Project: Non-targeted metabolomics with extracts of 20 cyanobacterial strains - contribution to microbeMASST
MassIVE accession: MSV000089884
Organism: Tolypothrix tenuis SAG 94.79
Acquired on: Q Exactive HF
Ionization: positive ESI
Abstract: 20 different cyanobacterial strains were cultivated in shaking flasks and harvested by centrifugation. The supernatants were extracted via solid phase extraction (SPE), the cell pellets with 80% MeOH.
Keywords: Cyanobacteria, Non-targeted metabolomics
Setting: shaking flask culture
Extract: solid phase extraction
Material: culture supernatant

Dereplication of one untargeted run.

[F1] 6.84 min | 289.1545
picco 164.0706: 999 C9H10NO2+ (C7H11NO lost)
picco 136.0757: 399 C8H10NO+ (C8H11NO2 lost)
picco 138.0914: 356 C8H12NO+ (C8H9NO2 lost)
picco 81.0704: 65 C6H9+
picco 95.0861: 51 C7H11+ (C9H10N2O3 lost)
picco 152.0712: 47 C8H10NO2+ (C8H11NO lost)
picco 220.8302: 42
Which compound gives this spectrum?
The ion is C16H21N2O3+. (p = 1.00)

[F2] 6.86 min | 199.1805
picco 74.0970: 999 C4H12N+ (C7H11NO lost)
picco 100.0761: 277 C5H10NO+ (C6H13N lost)
picco 199.1809: 206 precursor
picco 83.0861: 83 C6H11+ (C5H12N2O lost)
picco 72.0449: 56 C3H6NO+ (C8H17N lost)
picco 69.0705: 42 C5H9+ (C6H14N2O lost)
picco 55.0549: 40 C4H7+ (C7H16N2O lost)
What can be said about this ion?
Ion C11H23N2O+, likely [M+H]+ of C11H22N2O; structure open. Likely class: Organic carbonic acids and derivatives. (p = 0.96).
Structure candidates for C11H22N2O [M+H]+, most likely first: 20% 3-cyclohexyl-1,1-diethylurea, CCN(CC)C(=O)NC1CCCCC1 | 80% none of these

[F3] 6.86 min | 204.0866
picco 126.0551: 999 C6H8NO2+ (C2H6O3 lost)
picco 84.0449: 905 C4H6NO+ (C4H8O4 lost)
picco 138.0550: 574 C7H8NO2+ (CH6O3 lost)
picco 144.0656: 181 C6H10NO3+ (C2H4O2 lost)
picco 61.0291: 102 C2H5O2+ (C6H9NO3 lost)
picco 98.0605: 73 C5H8NO+ (C3H6O4 lost)
picco 168.0654: 71 C8H10NO3+ (2 H2O lost)
picco 96.0449: 61 C5H6NO+ (C3H8O4 lost)
picco 204.0866: 46 precursor
Annotation?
The ion is C8H14NO5+. (p = 1.00)

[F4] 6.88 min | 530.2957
picco 126.0552: 999 C6H8NO2+
picco 138.0550: 592 C7H8NO2+
picco 84.0449: 437 C4H6NO+
picco 204.0869: 338 C8H14NO5+
picco 217.0187: 330 C4H9O10+
picco 74.0968: 328 C4H12N+
picco 89.0600: 327 C4H9O2+
picco 512.2802: 244
picco 226.0695: 186
picco 217.0442: 165
Annotation?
The ion is C26H44NO10+. (p = 0.98)

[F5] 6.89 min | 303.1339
picco 257.1283: 999 C15H17N2O2+ (CH2O2 lost)
picco 285.1230: 937 C16H17N2O3+ (H2O lost)
picco 243.1129: 313 C14H15N2O2+ (C2H4O2 lost)
picco 229.1334: 232 C14H17N2O+ (C2H2O3 lost)
picco 218.9019: 161
picco 212.1069: 95 C14H14NO+ (C2H5NO3 lost)
picco 215.0811: 83 C12H11N2O2+ (C4H8O2 lost)
picco 229.0969: 74 C13H13N2O2+ (C3H6O2 lost)
picco 121.1014: 64 C9H13+ (C7H6N2O4 lost)
picco 95.0859: 59 C7H11+
Which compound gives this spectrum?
Ion C16H19N2O4+, likely [M+H]+ of C16H18N2O4; structure open. (p = 0.95).
Structure candidates for C16H18N2O4 [M+H]+, most likely first: 21% C=CC1=C(C)C(=CC2=C(C)C(CCC(=O)O)C(=O)N2)NC1=O | 21% C=CC1=C(C)C(=O)NC1=CC1=C(C)C(CCC(=O)O)C(=O)N1 | 58% none of these

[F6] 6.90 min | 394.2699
picco 164.0706: 999 C9H10NO2+
picco 74.0970: 623 C4H12N+
picco 196.0967: 350 C10H14NO3+ (C11H22N2O lost)
picco 138.0911: 268 C8H12NO+
picco 152.0705: 254 C8H10NO2+
picco 289.1548: 100
picco 184.0972: 86 C9H14NO3+
picco 321.1802: 69
picco 136.0757: 69 C8H10NO+
picco 57.0706: 57 C4H9+
Best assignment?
Formula C21H35N3O4 ([M+H]+), rings plus double bonds: 6. No structure assigned.

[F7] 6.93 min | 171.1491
picco 89.0714: 999 C3H9N2O+ (C6H10 lost)
picco 72.0450: 885 C3H6NO+ (C6H13N lost)
picco 171.1492: 855 precursor
picco 83.0861: 246 C6H11+ (C3H8N2O lost)
picco 55.0549: 95 C4H7+ (C5H12N2O lost)
Which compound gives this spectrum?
Ion C9H19N2O+, likely [M+H]+ of C9H18N2O; structure open. (p = 0.90).
Structure candidates for C9H18N2O [M+H]+, most likely first: 28% 3-Cyclohexyl-1,1-dimethylurea, CN(C)C(=O)NC1CCCCC1 | 72% none of these

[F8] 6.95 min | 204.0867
picco 126.0551: 999 C6H8NO2+ (C2H6O3 lost)
picco 84.0449: 915 C4H6NO+ (C4H8O4 lost)
picco 138.0550: 717 C7H8NO2+ (CH6O3 lost)
picco 144.0656: 233 C6H10NO3+ (C2H4O2 lost)
picco 61.0290: 81 C2H5O2+ (C6H9NO3 lost)
picco 98.0604: 75 C5H8NO+ (C3H6O4 lost)
picco 168.0655: 70 C8H10NO3+ (2 H2O lost)
picco 96.0448: 70 C5H6NO+ (C3H8O4 lost)
picco 204.0866: 55 precursor
picco 186.0762: 41 C8H12NO4+ (H2O lost)
What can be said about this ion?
The ion is C8H14NO5+. Likely class: Organooxygen compounds. (p = 1.00)

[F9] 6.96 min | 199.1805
picco 74.0970: 999 C4H12N+ (C7H11NO lost)
picco 100.0761: 303 C5H10NO+ (C6H13N lost)
picco 199.1809: 266 precursor
picco 83.0861: 94 C6H11+ (C5H12N2O lost)
picco 72.0449: 71 C3H6NO+ (C8H17N lost)
picco 121.1011: 52 C9H13+ (C2H10N2O lost)
picco 163.1113: 51
picco 123.0804: 49
picco 97.0651: 49 C6H9O+ (C5H14N2 lost)
picco 55.0548: 48 C4H7+ (C7H16N2O lost)
Best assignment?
Ion C11H23N2O+, likely [M+H]+ of C11H22N2O; structure open. (p = 0.93).
Structure candidates for C11H22N2O [M+H]+, most likely first: 20% 3-cyclohexyl-1,1-diethylurea, CCN(CC)C(=O)NC1CCCCC1 | 80% none of these

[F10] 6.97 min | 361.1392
picco 302.1020: 999 C16H16NO5+ (C2H5NO lost)
picco 319.1288: 450 C16H19N2O5+ (C2H2O lost)
picco 270.0758: 432 C15H12NO4+ (C3H9NO2 lost)
picco 284.0913: 371
picco 301.1177: 334
picco 274.1069: 281
picco 242.0811: 158 C14H12NO3+ (C4H9NO3 lost)
picco 74.0971: 140 C4H12N+
picco 273.1232: 111 C15H17N2O3+ (C3H4O3 lost)
picco 256.0971: 66 C15H14NO3+ (C3H7NO3 lost)
Annotation?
The ion is C18H21N2O6+. (p = 0.93)

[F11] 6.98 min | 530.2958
picco 138.0550: 999 C7H8NO2+
picco 126.0551: 941 C6H8NO2+
picco 204.0872: 586 C8H14NO5+
picco 168.0653: 311 C8H10NO3+
picco 186.0759: 309 C8H12NO4+
picco 84.0449: 263 C4H6NO+
picco 144.0657: 248 C6H10NO3+
picco 74.0970: 205 C4H12N+
picco 219.9428: 166
picco 89.0604: 141 C4H9O2+
Which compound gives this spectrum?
The ion is C26H44NO10+. (p = 0.98)

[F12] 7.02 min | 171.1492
picco 89.0714: 999 C3H9N2O+ (C6H10 lost)
picco 171.1492: 884 precursor
picco 72.0450: 877 C3H6NO+ (C6H13N lost)
picco 83.0861: 265 C6H11+ (C3H8N2O lost)
picco 55.0549: 108 C4H7+ (C5H12N2O lost)
Annotation?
Ion C9H19N2O+, likely [M+H]+ of C9H18N2O; structure open. (p = 0.90).
Structure candidates for C9H18N2O [M+H]+, most likely first: 28% 3-Cyclohexyl-1,1-dimethylurea, CN(C)C(=O)NC1CCCCC1 | 72% none of these

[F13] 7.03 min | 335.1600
picco 285.1233: 999 C16H17N2O3+ (CH6O2 lost)
picco 257.1282: 306 C15H17N2O2+ (C2H6O3 lost)
picco 258.1122: 289 C15H16NO3+ (C2H7NO2 lost)
picco 243.1126: 223 C14H15N2O2+ (C3H8O3 lost)
picco 286.1063: 64
picco 317.1467: 53
Identity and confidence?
The ion is C17H23N2O5+. (p = 0.90)

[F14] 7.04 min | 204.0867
picco 126.0551: 999 C6H8NO2+ (C2H6O3 lost)
picco 84.0449: 925 C4H6NO+ (C4H8O4 lost)
picco 138.0550: 527 C7H8NO2+ (CH6O3 lost)
picco 144.0656: 175 C6H10NO3+ (C2H4O2 lost)
picco 61.0291: 97 C2H5O2+ (C6H9NO3 lost)
picco 98.0605: 72 C5H8NO+ (C3H6O4 lost)
picco 204.0867: 66 precursor
picco 168.0654: 63 C8H10NO3+ (2 H2O lost)
picco 96.0449: 58 C5H6NO+ (C3H8O4 lost)
Identity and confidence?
The ion is C8H14NO5+. Likely class: Organooxygen compounds. (p = 1.00)

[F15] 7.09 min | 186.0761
picco 138.0550: 999 C7H8NO2+ (CH4O2 lost)
picco 144.0655: 415 C6H10NO3+ (C2H2O lost)
picco 126.0552: 316 C6H8NO2+ (C2H4O2 lost)
picco 186.0754: 247 precursor
picco 98.0605: 135 C5H8NO+ (C3H4O3 lost)
picco 96.0447: 132 C5H6NO+ (C3H6O3 lost)
picco 168.0656: 118 C8H10NO3+ (H2O lost)
picco 109.0288: 62 C6H5O2+ (C2H7NO2 lost)
picco 97.0288: 61 C5H5O2+ (C3H7NO2 lost)
picco 84.0448: 45 C4H6NO+ (C4H6O3 lost)
Identity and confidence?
The ion is C8H12NO4+. Likely class: Organooxygen compounds. (p = 1.00).
Structure candidates, most likely first: 30% N-acetylglucosamine, CC(=O)NC1C(O)OC(CO)C(O)C1O as [M+H-2H2O]+ | 13% N-Acetyl-D-Mannosamine, CC(=O)NC(C=O)C(O)C(O)C(O)CO as [M+H-2H2O]+ | 9% CC(=O)NC1C2OCC(O2)C(O)C1O as [M+H-H2O]+ | 8% 2-Acetamidoglucal, CC(=O)NC1=COC(CO)C(O)C1O as [M+H-H2O]+ | 6% CC(=O)NC1=CC(O)C(CO)OC1O as [M+H-H2O]+ | 34% none of these

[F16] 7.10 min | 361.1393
picco 302.1023: 999 C16H16NO5+ (C2H5NO lost)
picco 319.1288: 502 C16H19N2O5+ (C2H2O lost)
picco 270.0761: 475 C15H12NO4+ (C3H9NO2 lost)
picco 284.0914: 359 C16H14NO4+ (C2H7NO2 lost)
picco 274.1073: 297 C15H16NO4+ (C3H5NO2 lost)
picco 301.1183: 251 C16H17N2O4+ (C2H4O2 lost)
picco 242.0814: 189 C14H12NO3+ (C4H9NO3 lost)
picco 273.1227: 74
picco 218.2762: 61
picco 256.0966: 55 C15H14NO3+ (C3H7NO3 lost)
Annotation?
The ion is C18H21N2O6+. (p = 0.93)

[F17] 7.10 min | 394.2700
picco 74.0970: 999 C4H12N+
picco 164.0709: 252 C9H10NO2+
picco 57.0705: 131 C4H9+
picco 128.1076: 112 C7H14NO+
picco 166.0866: 98 C9H12NO2+
picco 120.0811: 93 C8H10N+
picco 196.0970: 89 C10H14NO3+ (C11H22N2O lost)
picco 138.0915: 81 C8H12NO+
picco 86.0969: 78 C5H12N+
picco 152.0704: 55 C8H10NO2+
What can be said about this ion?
Formula C21H35N3O4 ([M+H]+), rings plus double bonds: 6. No structure assigned.

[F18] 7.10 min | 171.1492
picco 89.0715: 999 C3H9N2O+ (C6H10 lost)
picco 72.0450: 887 C3H6NO+ (C6H13N lost)
picco 171.1493: 869 precursor
picco 83.0861: 215 C6H11+ (C3H8N2O lost)
picco 55.0550: 103 C4H7+ (C5H12N2O lost)
Annotation?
Ion C9H19N2O+, likely [M+H]+ of C9H18N2O; structure open. (p = 0.90).
Structure candidates for C9H18N2O [M+H]+, most likely first: 28% 3-Cyclohexyl-1,1-dimethylurea, CN(C)C(=O)NC1CCCCC1 | 72% none of these

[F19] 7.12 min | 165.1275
picco 95.0496: 999 C6H7O+ (C5H10 lost)
picco 165.1275: 950 precursor
picco 109.0652: 281 C7H9O+ (C4H8 lost)
picco 147.1169: 181 C11H15+ (H2O lost)
picco 107.0859: 178 C8H11+ (C3H6O lost)
picco 141.9796: 172
picco 119.0858: 153 C9H11+ (C2H6O lost)
picco 123.0806: 129 C8H11O+ (C3H6 lost)
picco 81.0705: 122 C6H9+ (C5H8O lost)
picco 95.0860: 115 C7H11+ (C4H6O lost)
Identity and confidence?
The ion is C11H17O+. (p = 1.00)

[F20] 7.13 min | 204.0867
picco 126.0551: 999 C6H8NO2+ (C2H6O3 lost)
picco 84.0449: 935 C4H6NO+ (C4H8O4 lost)
picco 138.0550: 566 C7H8NO2+ (CH6O3 lost)
picco 144.0656: 187 C6H10NO3+ (C2H4O2 lost)
picco 61.0291: 98 C2H5O2+ (C6H9NO3 lost)
picco 98.0605: 70 C5H8NO+ (C3H6O4 lost)
picco 96.0449: 66 C5H6NO+ (C3H8O4 lost)
picco 168.0657: 61 C8H10NO3+ (2 H2O lost)
picco 204.0866: 56 precursor
Best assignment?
The ion is C8H14NO5+. Likely class: Organooxygen compounds. (p = 1.00)

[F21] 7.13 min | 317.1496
picco 285.1234: 999 C16H17N2O3+ (CH4O lost)
picco 257.1285: 897 C15H17N2O2+ (C2H4O2 lost)
picco 229.1337: 825 C14H17N2O+ (C3H4O3 lost)
picco 243.1131: 355 C14H15N2O2+ (C3H6O2 lost)
picco 271.1440: 258 C16H19N2O2+ (CH2O2 lost)
picco 289.1546: 250 C16H21N2O3+ (CO lost)
picco 299.1380: 112
picco 215.0812: 87 C12H11N2O2+ (C5H10O2 lost)
picco 255.1497: 80 C16H19N2O+ (CH2O3 lost)
picco 228.0892: 65
Identity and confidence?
The ion is C17H21N2O4+. (p = 0.99)

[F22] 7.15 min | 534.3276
picco 126.0552: 999 C6H8NO2+
picco 204.0866: 435 C8H14NO5+
picco 84.0450: 360 C4H6NO+
picco 138.0550: 290 C7H8NO2+
picco 168.0656: 95 C8H10NO3+
picco 186.0759: 90 C8H12NO4+
picco 144.0656: 73 C6H10NO3+
Which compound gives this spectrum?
The ion is C26H48NO10+. Likely class: Organooxygen compounds. (p = 0.99)

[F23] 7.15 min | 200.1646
picco 95.0860: 999 C7H11+ (C4H11NO2 lost)
picco 81.0704: 975 C6H9+ (C5H13NO2 lost)
picco 67.0549: 397 C5H7+ (C6H15NO2 lost)
picco 85.0653: 358 C5H9O+ (C6H13NO lost)
picco 147.1169: 284 C11H15+ (2 H2O + NH3 lost)
picco 69.0706: 241 C5H9+ (C6H13NO2 lost)
picco 165.1275: 206 C11H17O+ (H2O + NH3 lost)
picco 71.0497: 166 C4H7O+ (C7H15NO lost)
picco 194.9433: 139
picco 183.1380: 108 C11H19O2+ (NH3 lost)
Best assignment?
The ion is C11H22NO2+. (p = 0.99)

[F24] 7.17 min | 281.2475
picco 81.0705: 999 C6H9+
picco 95.0860: 781 C7H11+ (C11H22O2 lost)
picco 266.9999: 456
picco 109.1015: 444 C8H13+ (C10H20O2 lost)
picco 71.0861: 439 C5H11+
picco 107.0858: 436 C8H11+ (C10H22O2 lost)
picco 121.1015: 430 C9H13+ (C9H20O2 lost)
picco 57.0705: 400 C4H9+
picco 123.1169: 382 C9H15+ (C9H18O2 lost)
picco 69.0707: 372 C5H9+
Best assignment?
The ion is C18H33O2+. (p = 1.00)

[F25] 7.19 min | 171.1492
picco 89.0715: 999 C3H9N2O+ (C6H10 lost)
picco 171.1493: 873 precursor
picco 72.0450: 854 C3H6NO+ (C6H13N lost)
picco 83.0861: 297 C6H11+ (C3H8N2O lost)
picco 55.0549: 132 C4H7+ (C5H12N2O lost)
Annotation?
Ion C9H19N2O+, likely [M+H]+ of C9H18N2O; structure open. (p = 0.90).
Structure candidates for C9H18N2O [M+H]+, most likely first: 28% 3-Cyclohexyl-1,1-dimethylurea, CN(C)C(=O)NC1CCCCC1 | 72% none of these

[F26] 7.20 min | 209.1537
picco 165.1276: 999 C11H17O+ (C2H4O lost)
picco 203.9384: 335
picco 95.0496: 276 C6H7O+ (C7H14O lost)
picco 209.1536: 245 precursor
picco 109.0649: 131 C7H9O+ (C6H12O lost)
picco 135.0807: 130 C9H11O+ (C4H10O lost)
picco 107.0860: 115 C8H11+ (C5H10O2 lost)
picco 149.1326: 87 C11H17+ (C2H4O2 lost)
picco 139.0757: 85 C8H11O2+ (C5H10 lost)
picco 81.0706: 85 C6H9+ (C7H12O2 lost)
Which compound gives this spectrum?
The ion is C13H21O2+. (p = 0.99)

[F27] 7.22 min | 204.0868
picco 126.0551: 999 C6H8NO2+ (C2H6O3 lost)
picco 84.0449: 897 C4H6NO+ (C4H8O4 lost)
picco 138.0550: 588 C7H8NO2+ (CH6O3 lost)
picco 144.0656: 205 C6H10NO3+ (C2H4O2 lost)
picco 61.0291: 91 C2H5O2+ (C6H9NO3 lost)
picco 98.0605: 73 C5H8NO+ (C3H6O4 lost)
picco 168.0656: 73 C8H10NO3+ (2 H2O lost)
picco 96.0449: 69 C5H6NO+ (C3H8O4 lost)
picco 204.0867: 60 precursor
What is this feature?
The ion is C8H14NO5+. Likely class: Organooxygen compounds. (p = 1.00)

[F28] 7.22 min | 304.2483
picco 106.0866: 999 C4H12NO2+ (C12H22O2 lost)
picco 88.0762: 541 C4H10NO+
picco 286.2380: 195 C16H32NO3+ (H2O lost)
picco 225.1848: 82
picco 70.0658: 74 C4H8N+
What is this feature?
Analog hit: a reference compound | O=C(CCCCCCCCCO)N(CCO)CCO | [M+H]+ | delta +28.0313 | +C2H4. That gives C16H33NO4 ([M+H]+). Suggests C2H4 more (chain two carbons longer, or two methyls). The scaffold is a hypothesis.

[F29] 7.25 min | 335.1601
picco 257.1285: 999 C15H17N2O2+ (C2H6O3 lost)
picco 285.1234: 599 C16H17N2O3+ (CH6O2 lost)
picco 258.1126: 542 C15H16NO3+ (C2H7NO2 lost)
picco 318.1341: 205 C17H20NO5+ (NH3 lost)
picco 286.1076: 188 C16H16NO4+ (CH7NO lost)
picco 229.1343: 130 C14H17N2O+ (C3H6O4 lost)
picco 317.1482: 125
picco 218.1219: 82
picco 230.1161: 54
picco 164.0703: 47 C9H10NO2+ (C8H13NO3 lost)
Best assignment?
The ion is C17H23N2O5+. (p = 0.90)

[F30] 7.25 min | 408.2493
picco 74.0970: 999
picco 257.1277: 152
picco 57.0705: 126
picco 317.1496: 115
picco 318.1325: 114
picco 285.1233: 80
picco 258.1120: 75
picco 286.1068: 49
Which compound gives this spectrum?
Unassigned.

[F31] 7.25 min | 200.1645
picco 95.0860: 999 C7H11+ (C4H11NO2 lost)
picco 81.0705: 997 C6H9+ (C5H13NO2 lost)
picco 67.0549: 410 C5H7+ (C6H15NO2 lost)
picco 85.0653: 322 C5H9O+ (C6H13NO lost)
picco 147.1170: 305 C11H15+ (2 H2O + NH3 lost)
picco 69.0705: 267 C5H9+ (C6H13NO2 lost)
picco 165.1276: 220 C11H17O+ (H2O + NH3 lost)
picco 71.0498: 179 C4H7O+ (C7H15NO lost)
picco 123.1171: 121 C9H15+ (C2H7NO2 lost)
picco 183.1379: 100 C11H19O2+ (NH3 lost)
What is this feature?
The ion is C11H22NO2+. (p = 0.99)

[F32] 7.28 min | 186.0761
picco 138.0550: 999 C7H8NO2+ (CH4O2 lost)
picco 144.0656: 432 C6H10NO3+ (C2H2O lost)
picco 126.0552: 278 C6H8NO2+ (C2H4O2 lost)
picco 186.0758: 184 precursor
picco 96.0447: 167 C5H6NO+ (C3H6O3 lost)
picco 168.0656: 129 C8H10NO3+ (H2O lost)
picco 98.0606: 112 C5H8NO+ (C3H4O3 lost)
picco 84.0450: 57 C4H6NO+ (C4H6O3 lost)
picco 109.0287: 51 C6H5O2+ (C2H7NO2 lost)
picco 97.0287: 51 C5H5O2+ (C3H7NO2 lost)
Best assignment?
The ion is C8H12NO4+. (p = 1.00).
Structure candidates, most likely first: 30% N-acetylglucosamine, CC(=O)NC1C(O)OC(CO)C(O)C1O as [M+H-2H2O]+ | 13% N-Acetyl-D-Mannosamine, CC(=O)NC(C=O)C(O)C(O)C(O)CO as [M+H-2H2O]+ | 9% CC(=O)NC1C2OCC(O2)C(O)C1O as [M+H-H2O]+ | 8% 2-Acetamidoglucal, CC(=O)NC1=COC(CO)C(O)C1O as [M+H-H2O]+ | 6% CC(=O)NC1=CC(O)C(CO)OC1O as [M+H-H2O]+ | 34% none of these

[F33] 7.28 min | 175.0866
picco 158.0839: 999 C10H10N2+•
picco 157.0761: 240 C10H9N2+ (H2O lost)
picco 117.0575: 136 C8H7N+•
picco 130.0653: 100 C9H8N+ (CH3NO lost)
picco 175.0869: 90 precursor
What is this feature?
Ion C10H11N2O+, likely [M+H]+ of C10H10N2O; structure open. (p = 0.94).
Structure candidates for C10H10N2O [M+H]+, most likely first: 45% (NE)-N-[2-(1H-indol-3-yl)ethylidene]hydroxylamine, ON=CCc1c[nH]c2ccccc12 | 55% none of these

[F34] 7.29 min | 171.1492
picco 89.0714: 999 C3H9N2O+ (C6H10 lost)
picco 72.0450: 827 C3H6NO+ (C6H13N lost)
picco 171.1493: 815 precursor
picco 83.0861: 258 C6H11+ (C3H8N2O lost)
picco 55.0549: 102 C4H7+ (C5H12N2O lost)
picco 148.9771: 41
Annotation?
Ion C9H19N2O+, likely [M+H]+ of C9H18N2O; structure open. (p = 0.90).
Structure candidates for C9H18N2O [M+H]+, most likely first: 28% 3-Cyclohexyl-1,1-dimethylurea, CN(C)C(=O)NC1CCCCC1 | 72% none of these

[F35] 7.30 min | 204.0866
picco 126.0550: 999 C6H8NO2+ (C2H6O3 lost)
picco 84.0449: 865 C4H6NO+ (C4H8O4 lost)
picco 138.0549: 651 C7H8NO2+ (CH6O3 lost)
picco 144.0655: 213 C6H10NO3+ (C2H4O2 lost)
picco 61.0291: 94 C2H5O2+ (C6H9NO3 lost)
picco 168.0656: 74 C8H10NO3+ (2 H2O lost)
picco 96.0447: 73 C5H6NO+ (C3H8O4 lost)
picco 98.0604: 64 C5H8NO+ (C3H6O4 lost)
picco 204.0866: 49 precursor
Identity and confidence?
The ion is C8H14NO5+. Likely class: Organooxygen compounds. (p = 1.00)

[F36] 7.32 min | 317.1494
picco 257.1283: 999 C15H17N2O2+ (C2H4O2 lost)
picco 229.1336: 285 C14H17N2O+ (C3H4O3 lost)
picco 285.1235: 212 C16H17N2O3+ (CH4O lost)
picco 212.1070: 72 C14H14NO+ (C3H7NO3 lost)
Identity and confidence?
Ion C17H21N2O4+, likely [M+H]+ of C17H20N2O4; structure open. (p = 0.80)

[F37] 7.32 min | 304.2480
picco 106.0866: 999 C4H12NO2+ (C12H22O2 lost)
picco 88.0762: 581 C4H10NO+
picco 286.2373: 174
picco 70.0657: 110 C4H8N+
picco 304.2491: 58 precursor
picco 243.1960: 46 C14H27O3+ (C2H7NO lost)
What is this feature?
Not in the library, but it fragments like a known compound (O=C(CCCCCCCCCO)N(CCO)CCO) offset by +28.0313 = +C2H4. Ion C16H34NO4+, neutral C16H33NO4. Most simply C2H4 more (chain two carbons longer, or two methyls), position undetermined.

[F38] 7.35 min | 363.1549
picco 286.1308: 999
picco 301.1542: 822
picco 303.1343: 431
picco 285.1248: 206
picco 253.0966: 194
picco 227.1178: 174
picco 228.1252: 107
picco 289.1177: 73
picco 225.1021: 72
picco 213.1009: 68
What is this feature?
No annotation.
